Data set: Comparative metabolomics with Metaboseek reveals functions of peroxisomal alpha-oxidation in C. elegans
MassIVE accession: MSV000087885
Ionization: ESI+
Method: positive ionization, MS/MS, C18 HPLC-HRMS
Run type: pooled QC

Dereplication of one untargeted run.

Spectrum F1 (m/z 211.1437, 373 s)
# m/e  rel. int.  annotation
70.066  8  C4H8N+
75.991  5
84.081  20  C5H10N+
85.864  8
86.097  8  C5H12N+
119.873  5
135.097  8
141.102  13  C7H13N2O+ (loss of C4H6O)
151.123  21  C9H15N2+ (loss of C2H4O2)
155.087  6
179.081  10
179.109  10
179.118  26  C10H15N2O+ (loss of CH4O)
180.808  6
193.133  40  C11H17N2O+ (loss of H2O)
195.874  5
201.964  6
211.144  100  C11H19N2O2+ precursor
Call: Ion formula C11H19N2O2+; adduct and structure open.

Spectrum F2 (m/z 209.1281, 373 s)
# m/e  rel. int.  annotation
54.942  3
70.065  7  C4H8N+
72.890  3
112.104  4
124.131  5
149.107  14  C9H13N2+ (loss of C2H4O2)
157.181  4
159.968  4
179.083  4
179.150  5
179.862  5
181.096  6  C9H13N2O2+ (loss of C2H4)
191.117  27  C11H15N2O+ (loss of H2O)
209.128  100  C11H17N2O2+ precursor
Call: Ion formula C11H17N2O2+; adduct and structure open.

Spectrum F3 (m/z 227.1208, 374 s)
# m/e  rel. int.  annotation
86.097  2
100.112  5  C6H14N+
161.107  15  C10H13N2+ (loss of CH6OS)
162.115  4
163.123  21  C10H15N2+ (loss of CH4OS)
165.102  1
166.110  2
209.110  100  C11H17N2S+ (loss of H2O)
209.164  2
227.121  50  C11H19N2OS+ precursor
Call: C11H19N2OS+; most likely C11H18N2OS as [M+H]+. No structure assigned.
Ranked candidates for C11H18N2OS [M+H]+: 3-methyl-1-(5-propan-2-yl-1,3-thiazol-2-yl)pyrrolidin-3-ol, CC(C)c1cnc(N2CCC(C)(O)C2)s1, p=0.12 | none of these, p=0.88

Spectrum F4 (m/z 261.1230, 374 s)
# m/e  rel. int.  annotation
70.065  100  C4H8N+ pyrrolinium (proline/pyrrolidine immonium)
98.060  13  C5H8NO+
107.049  16  C7H7O+ hydroxybenzyl
113.071  2  C5H9N2O+
136.075  78  C8H10NO+ tyrosine immonium
147.044  4  C9H7O2+
154.073  3
155.081  14  C7H11N2O2+
188.106  1  C12H14NO+ (loss of C2H3NO2)
233.128  8  C13H17N2O2+ (loss of CO)
261.123  77  C14H17N2O3+ precursor
Call: [M+H]+, C14H16N2O3, O=C1NC(Cc2ccc(O)cc2)C(=O)N2CCCC12, cyclo(tyrosyl-prolyl) [level 2]

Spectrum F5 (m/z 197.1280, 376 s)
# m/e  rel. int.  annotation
54.046  3
59.050  15  C3H7O+
83.060  4  C4H7N2+
84.081  5  C5H10N+
94.088  3
96.081  4  C6H10N+
97.076  19  C5H9N2+
101.060  52  C5H9O2+ (loss of C5H8N2)
147.906  4
149.107  7  C9H13N2+ (loss of CH4O2)
179.869  5
197.128  100  C10H17N2O2+ precursor
Call: Ion formula C10H17N2O2+; adduct and structure open.
